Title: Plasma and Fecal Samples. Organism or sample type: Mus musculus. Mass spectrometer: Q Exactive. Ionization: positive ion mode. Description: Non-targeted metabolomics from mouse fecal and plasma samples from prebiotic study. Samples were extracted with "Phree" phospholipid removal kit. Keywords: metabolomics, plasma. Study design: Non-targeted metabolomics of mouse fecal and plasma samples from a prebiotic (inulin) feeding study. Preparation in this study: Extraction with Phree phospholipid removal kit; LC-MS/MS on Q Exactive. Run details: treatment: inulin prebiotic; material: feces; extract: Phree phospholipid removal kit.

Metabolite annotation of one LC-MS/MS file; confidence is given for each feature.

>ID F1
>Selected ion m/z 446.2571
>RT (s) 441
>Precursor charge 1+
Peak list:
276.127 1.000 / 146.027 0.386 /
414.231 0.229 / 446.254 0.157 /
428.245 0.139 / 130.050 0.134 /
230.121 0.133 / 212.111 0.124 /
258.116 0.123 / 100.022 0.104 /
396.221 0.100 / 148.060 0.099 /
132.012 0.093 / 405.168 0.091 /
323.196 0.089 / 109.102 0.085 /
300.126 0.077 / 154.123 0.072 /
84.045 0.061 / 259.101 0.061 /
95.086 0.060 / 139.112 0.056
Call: Level 4: C22H39NO6S | [M+H]+.
Peak assignments: 446.254 precursor; 414.231 C21H36NO5S+ (CH4O lost); 396.221 C21H34NO4S+ (CH6O2 lost); 300.126 C14H22NO4S+ (C8H18O2 lost); 276.127 C12H22NO4S+ (C10H18O2 lost); 259.101 C12H19O4S+ (C10H21NO2 lost); 258.116 C12H20NO3S+ (C10H20O3 lost); 230.121 C11H20NO2S+; 212.111 C11H18NOS+; 154.123 C9H16NO+; 148.060 C5H10NO4+; 146.027 C5H8NO2S+; 139.112 C9H15O+; 132.012 C4H6NO2S+; 130.050 C5H8NO3+; 109.102 C8H13+; 100.022 C4H6NS+; 95.086 C7H11+; 84.045 C4H6NO+

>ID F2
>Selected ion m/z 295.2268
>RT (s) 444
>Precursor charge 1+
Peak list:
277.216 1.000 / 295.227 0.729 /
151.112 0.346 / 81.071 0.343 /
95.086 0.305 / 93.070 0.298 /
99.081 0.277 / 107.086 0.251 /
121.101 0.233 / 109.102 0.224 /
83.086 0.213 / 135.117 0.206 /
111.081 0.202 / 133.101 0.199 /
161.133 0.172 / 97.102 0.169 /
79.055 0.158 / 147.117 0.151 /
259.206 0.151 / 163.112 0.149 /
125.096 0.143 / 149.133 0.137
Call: Composition C18H31O3+; not identified further.
Peak assignments: 295.227 precursor; 277.216 C18H29O2+ (H2O lost); 259.206 C18H27O+ (2 H2O lost); 163.112 C11H15O+ (C7H16O2 lost); 161.133 C12H17+ (C6H14O3 lost); 151.112 C10H15O+ (C8H16O2 lost); 149.133 C11H17+ (C7H14O3 lost); 147.117 C11H15+ (C7H16O3 lost); 135.117 C10H15+ (C8H16O3 lost); 133.101 C10H13+ (C8H18O3 lost); 125.096 C8H13O+ (C10H18O2 lost); 121.101 C9H13+ (C9H18O3 lost); 111.081 C7H11O+ (C11H20O2 lost); 109.102 C8H13+ (C10H18O3 lost); 107.086 C8H11+ (C10H20O3 lost); 99.081 C6H11O+ (C12H20O2 lost); 97.102 C7H13+ (C11H18O3 lost); 95.086 C7H11+; 93.070 C7H9+; 83.086 C6H11+; 81.071 C6H9+; 79.055 C6H7+

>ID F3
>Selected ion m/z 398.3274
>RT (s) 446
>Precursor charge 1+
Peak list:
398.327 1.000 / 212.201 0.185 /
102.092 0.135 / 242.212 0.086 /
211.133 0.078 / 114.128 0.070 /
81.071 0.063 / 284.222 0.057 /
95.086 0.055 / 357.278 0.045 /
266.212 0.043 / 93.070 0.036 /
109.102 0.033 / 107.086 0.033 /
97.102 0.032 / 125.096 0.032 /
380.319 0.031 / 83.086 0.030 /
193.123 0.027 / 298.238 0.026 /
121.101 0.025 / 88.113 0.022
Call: Tentative composition C23H44NO4+.
Peak assignments: 398.327 precursor; 298.238 C17H32NO3+ (C6H12O lost); 284.222 C16H30NO3+ (C7H14O lost); 266.212 C16H28NO2+ (C7H16O2 lost); 242.212 C14H28NO2+ (C9H16O2 lost); 212.201 C13H26NO+ (C10H18O3 lost); 211.133 C12H19O3+ (C11H25NO lost); 193.123 C12H17O2+; 125.096 C8H13O+; 121.101 C9H13+; 114.128 C7H16N+; 109.102 C8H13+; 107.086 C8H11+; 102.092 C5H12NO+; 97.102 C7H13+; 95.086 C7H11+; 93.070 C7H9+; 88.113 C5H14N+; 83.086 C6H11+; 81.071 C6H9+

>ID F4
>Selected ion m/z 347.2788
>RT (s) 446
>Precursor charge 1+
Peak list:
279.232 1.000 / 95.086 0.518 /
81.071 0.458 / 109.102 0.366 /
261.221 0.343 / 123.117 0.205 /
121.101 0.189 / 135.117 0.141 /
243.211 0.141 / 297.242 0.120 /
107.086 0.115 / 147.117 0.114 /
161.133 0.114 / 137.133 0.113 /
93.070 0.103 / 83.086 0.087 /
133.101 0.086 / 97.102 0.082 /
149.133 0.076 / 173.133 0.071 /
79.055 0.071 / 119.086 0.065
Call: C19H39O5+; most likely C19H38O5 as [M+H]+. No structure assigned. Likely class: Fatty Acyls.
Possible structures for C19H38O5 [M+H]+ (probability): methyl 9,10,18-trihydroxyoctadecanoate, COC(=O)CCCCCCCC(O)C(O)CCCCCCCCO 0.04; 9,18-dihydroxy-10-methoxyoctadecanoic acid, COC(CCCCCCCCO)C(O)CCCCCCCC(=O)O 0.04; 10,18-dihydroxy-9-methoxyoctadecanoic acid, COC(CCCCCCCC(=O)O)C(O)CCCCCCCCO 0.04; none of these 0.88
Peak assignments: 297.242 C18H33O3+ (CH6O2 lost); 279.232 C18H31O2+ (CH8O3 lost); 261.221 C18H29O+ (CH10O4 lost); 243.211 C18H27+ (CH12O5 lost); 173.133 C13H17+ (C6H22O5 lost); 161.133 C12H17+ (C7H22O5 lost); 149.133 C11H17+ (C8H22O5 lost); 147.117 C11H15+; 137.133 C10H17+; 135.117 C10H15+; 133.101 C10H13+; 123.117 C9H15+; 121.101 C9H13+; 119.086 C9H11+; 109.102 C8H13+; 107.086 C8H11+; 97.102 C7H13+; 95.086 C7H11+; 93.070 C7H9+; 83.086 C6H11+; 81.071 C6H9+; 79.055 C6H7+

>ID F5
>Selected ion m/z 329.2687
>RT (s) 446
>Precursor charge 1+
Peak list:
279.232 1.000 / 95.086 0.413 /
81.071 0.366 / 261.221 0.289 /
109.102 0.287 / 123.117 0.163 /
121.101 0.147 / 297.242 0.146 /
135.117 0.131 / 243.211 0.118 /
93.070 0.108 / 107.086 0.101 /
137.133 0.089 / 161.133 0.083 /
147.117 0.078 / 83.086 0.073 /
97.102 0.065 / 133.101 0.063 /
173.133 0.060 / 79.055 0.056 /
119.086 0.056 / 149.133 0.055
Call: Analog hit: 8-hydroxy-8-(3-octyloxiran-2-yl)octanoic acid | CCCCCCCCC1OC1C(O)CCCCCCC(=O)O | [M+H]+ | delta +14.0157 | +CH2. Formula C19H36O4, [M+H]+. Treat the relationship as a lead only.
Peak assignments: 279.232 C18H31O2+ (CH6O2 lost); 261.221 C18H29O+ (CH8O3 lost); 243.211 C18H27+ (CH10O4 lost); 173.133 C13H17+ (C6H20O4 lost); 161.133 C12H17+ (C7H20O4 lost); 149.133 C11H17+ (C8H20O4 lost); 147.117 C11H15+ (C8H22O4 lost); 137.133 C10H17+ (C9H20O4 lost); 135.117 C10H15+ (C9H22O4 lost); 133.101 C10H13+ (C9H24O4 lost); 123.117 C9H15+; 121.101 C9H13+; 119.086 C9H11+; 109.102 C8H13+; 107.086 C8H11+; 97.102 C7H13+; 95.086 C7H11+; 93.070 C7H9+; 83.086 C6H11+; 81.071 C6H9+; 79.055 C6H7+

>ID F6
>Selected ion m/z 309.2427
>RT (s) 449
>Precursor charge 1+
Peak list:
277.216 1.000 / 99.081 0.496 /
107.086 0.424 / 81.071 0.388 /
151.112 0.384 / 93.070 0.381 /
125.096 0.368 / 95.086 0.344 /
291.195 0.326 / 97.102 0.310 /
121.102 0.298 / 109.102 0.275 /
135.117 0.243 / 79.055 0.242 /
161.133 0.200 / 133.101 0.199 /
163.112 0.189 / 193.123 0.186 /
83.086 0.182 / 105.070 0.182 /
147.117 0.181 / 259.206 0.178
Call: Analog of FA 18:3;O; mass difference +14.0157, +CH2. Ion C19H33O3+, neutral C19H32O3. The formula is firmer than the structure.
Peak assignments: 277.216 C18H29O2+ (CH4O lost); 163.112 C11H15O+ (C8H18O2 lost); 161.133 C12H17+ (C7H16O3 lost); 151.112 C10H15O+ (C9H18O2 lost); 147.117 C11H15+ (C8H18O3 lost); 135.117 C10H15+ (C9H18O3 lost); 133.101 C10H13+ (C9H20O3 lost); 125.096 C8H13O+ (C11H20O2 lost); 121.102 C9H13+ (C10H20O3 lost); 109.102 C8H13+; 107.086 C8H11+; 105.070 C8H9+; 99.081 C6H11O+; 97.102 C7H13+; 95.086 C7H11+; 93.070 C7H9+; 83.086 C6H11+; 81.071 C6H9+; 79.055 C6H7+

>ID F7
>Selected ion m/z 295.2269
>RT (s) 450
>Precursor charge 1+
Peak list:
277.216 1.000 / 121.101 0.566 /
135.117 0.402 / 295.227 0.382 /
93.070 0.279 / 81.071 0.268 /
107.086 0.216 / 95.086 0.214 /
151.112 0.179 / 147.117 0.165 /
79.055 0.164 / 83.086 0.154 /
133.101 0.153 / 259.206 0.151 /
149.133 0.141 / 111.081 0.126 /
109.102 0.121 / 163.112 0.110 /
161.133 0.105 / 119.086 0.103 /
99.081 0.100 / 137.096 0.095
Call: Composition C18H31O3+; not identified further.
Peak assignments: 295.227 precursor; 277.216 C18H29O2+ (H2O lost); 259.206 C18H27O+ (2 H2O lost); 163.112 C11H15O+ (C7H16O2 lost); 161.133 C12H17+ (C6H14O3 lost); 151.112 C10H15O+ (C8H16O2 lost); 149.133 C11H17+ (C7H14O3 lost); 147.117 C11H15+ (C7H16O3 lost); 137.096 C9H13O+ (C9H18O2 lost); 135.117 C10H15+ (C8H16O3 lost); 133.101 C10H13+ (C8H18O3 lost); 121.101 C9H13+ (C9H18O3 lost); 119.086 C9H11+ (C9H20O3 lost); 111.081 C7H11O+ (C11H20O2 lost); 109.102 C8H13+ (C10H18O3 lost); 107.086 C8H11+ (C10H20O3 lost); 99.081 C6H11O+ (C12H20O2 lost); 95.086 C7H11+; 93.070 C7H9+; 83.086 C6H11+; 81.071 C6H9+; 79.055 C6H7+

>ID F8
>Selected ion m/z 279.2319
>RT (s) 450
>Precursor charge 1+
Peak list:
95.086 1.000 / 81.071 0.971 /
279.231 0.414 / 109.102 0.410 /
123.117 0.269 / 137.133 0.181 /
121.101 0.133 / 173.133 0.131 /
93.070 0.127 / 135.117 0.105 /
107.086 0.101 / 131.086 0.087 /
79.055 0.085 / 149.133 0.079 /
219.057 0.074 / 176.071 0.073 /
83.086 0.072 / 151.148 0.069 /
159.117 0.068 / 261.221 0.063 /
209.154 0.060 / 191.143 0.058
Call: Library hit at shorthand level: FA 18:3 | C18H30O2 | [M+H]+. Double-bond position and branching are not determined. Belongs to fatty acid. Co-elutes with F4, which gives this ion as a fragment: possibly formed in the source.
Peak assignments: 279.231 precursor; 261.221 C18H29O+ (H2O lost); 209.154 C13H21O2+ (C5H10 lost); 191.143 C13H19O+ (C5H12O lost); 151.148 C11H19+ (C7H12O2 lost); 149.133 C11H17+ (C7H14O2 lost); 137.133 C10H17+ (C8H14O2 lost); 135.117 C10H15+ (C8H16O2 lost); 131.086 C10H11+ (C8H20O2 lost); 123.117 C9H15+ (C9H16O2 lost); 121.101 C9H13+ (C9H18O2 lost); 109.102 C8H13+ (C10H18O2 lost); 107.086 C8H11+ (C10H20O2 lost); 95.086 C7H11+ (C11H20O2 lost); 93.070 C7H9+ (C11H22O2 lost); 83.086 C6H11+ (C12H20O2 lost); 81.071 C6H9+ (C12H22O2 lost); 79.055 C6H7+

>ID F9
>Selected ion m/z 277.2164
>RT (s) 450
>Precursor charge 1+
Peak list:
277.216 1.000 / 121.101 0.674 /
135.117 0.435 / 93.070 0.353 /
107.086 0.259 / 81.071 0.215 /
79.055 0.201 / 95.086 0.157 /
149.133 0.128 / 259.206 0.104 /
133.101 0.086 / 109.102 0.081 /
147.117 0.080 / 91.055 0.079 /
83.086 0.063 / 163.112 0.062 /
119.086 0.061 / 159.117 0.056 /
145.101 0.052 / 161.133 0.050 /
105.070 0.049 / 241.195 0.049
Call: Composition C18H29O2+; not identified further.
Peak assignments: 277.216 precursor; 259.206 C18H27O+ (H2O lost); 241.195 C18H25+ (2 H2O lost); 163.112 C11H15O+ (C7H14O lost); 161.133 C12H17+ (C6H12O2 lost); 159.117 C12H15+ (C6H14O2 lost); 149.133 C11H17+ (C7H12O2 lost); 147.117 C11H15+ (C7H14O2 lost); 145.101 C11H13+ (C7H16O2 lost); 135.117 C10H15+ (C8H14O2 lost); 133.101 C10H13+ (C8H16O2 lost); 121.101 C9H13+ (C9H16O2 lost); 119.086 C9H11+ (C9H18O2 lost); 109.102 C8H13+ (C10H16O2 lost); 107.086 C8H11+ (C10H18O2 lost); 105.070 C8H9+ (C10H20O2 lost); 95.086 C7H11+ (C11H18O2 lost); 93.070 C7H9+ (C11H20O2 lost); 91.055 C7H7+ (C11H22O2 lost); 83.086 C6H11+ (C12H18O2 lost); 81.071 C6H9+ (C12H20O2 lost); 79.055 C6H7+ (C12H22O2 lost)

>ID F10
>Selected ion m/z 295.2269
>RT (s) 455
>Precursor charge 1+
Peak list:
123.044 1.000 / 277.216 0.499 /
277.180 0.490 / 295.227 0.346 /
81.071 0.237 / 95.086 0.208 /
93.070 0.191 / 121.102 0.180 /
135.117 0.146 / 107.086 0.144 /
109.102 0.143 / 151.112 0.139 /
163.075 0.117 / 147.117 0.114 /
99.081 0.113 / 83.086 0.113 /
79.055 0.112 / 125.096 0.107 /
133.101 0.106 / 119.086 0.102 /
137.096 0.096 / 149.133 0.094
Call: Composition C18H31O3+; not identified further.
Peak assignments: 295.227 precursor; 277.216 C18H29O2+ (H2O lost); 151.112 C10H15O+ (C8H16O2 lost); 149.133 C11H17+ (C7H14O3 lost); 147.117 C11H15+ (C7H16O3 lost); 137.096 C9H13O+ (C9H18O2 lost); 135.117 C10H15+ (C8H16O3 lost); 133.101 C10H13+ (C8H18O3 lost); 125.096 C8H13O+ (C10H18O2 lost); 123.044 C7H7O2+ (C11H24O lost); 121.102 C9H13+ (C9H18O3 lost); 119.086 C9H11+ (C9H20O3 lost); 109.102 C8H13+ (C10H18O3 lost); 107.086 C8H11+ (C10H20O3 lost); 99.081 C6H11O+ (C12H20O2 lost); 95.086 C7H11+; 93.070 C7H9+; 83.086 C6H11+; 81.071 C6H9+; 79.055 C6H7+

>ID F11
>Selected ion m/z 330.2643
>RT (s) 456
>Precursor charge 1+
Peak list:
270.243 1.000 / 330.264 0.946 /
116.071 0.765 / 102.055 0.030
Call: Composition C18H36NO4+; not identified further. Likely class: Carboxylic acids and derivatives.
Possible structures for C18H35NO4 [M+H]+ (probability): 3-[2-carboxyethyl(dodecyl)amino]propanoic acid, CCCCCCCCCCCCN(CCC(=O)O)CCC(=O)O 0.07; CCCCCCCCCCCCNC(C(=O)O)C(C)OC(C)=O 0.05; none of these 0.88
Peak assignments: 330.264 precursor; 270.243 C16H32NO2+ (C2H4O2 lost); 116.071 C5H10NO2+

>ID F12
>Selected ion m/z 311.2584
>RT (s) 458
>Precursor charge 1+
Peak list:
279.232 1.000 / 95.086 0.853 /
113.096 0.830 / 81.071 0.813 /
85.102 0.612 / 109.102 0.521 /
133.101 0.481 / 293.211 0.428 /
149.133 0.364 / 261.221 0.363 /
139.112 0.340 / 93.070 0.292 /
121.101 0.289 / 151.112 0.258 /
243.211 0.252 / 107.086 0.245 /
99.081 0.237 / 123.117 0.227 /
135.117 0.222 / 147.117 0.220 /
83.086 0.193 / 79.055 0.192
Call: Composition C19H35O3+; not identified further.
Peak assignments: 279.232 C18H31O2+ (CH4O lost); 261.221 C18H29O+ (CH6O2 lost); 243.211 C18H27+ (CH8O3 lost); 151.112 C10H15O+ (C9H20O2 lost); 149.133 C11H17+ (C8H18O3 lost); 147.117 C11H15+ (C8H20O3 lost); 139.112 C9H15O+ (C10H20O2 lost); 135.117 C10H15+ (C9H20O3 lost); 133.101 C10H13+ (C9H22O3 lost); 123.117 C9H15+ (C10H20O3 lost); 121.101 C9H13+ (C10H22O3 lost); 113.096 C7H13O+ (C12H22O2 lost); 109.102 C8H13+; 107.086 C8H11+; 99.081 C6H11O+; 95.086 C7H11+; 93.070 C7H9+; 85.102 C6H13+; 83.086 C6H11+; 81.071 C6H9+; 79.055 C6H7+
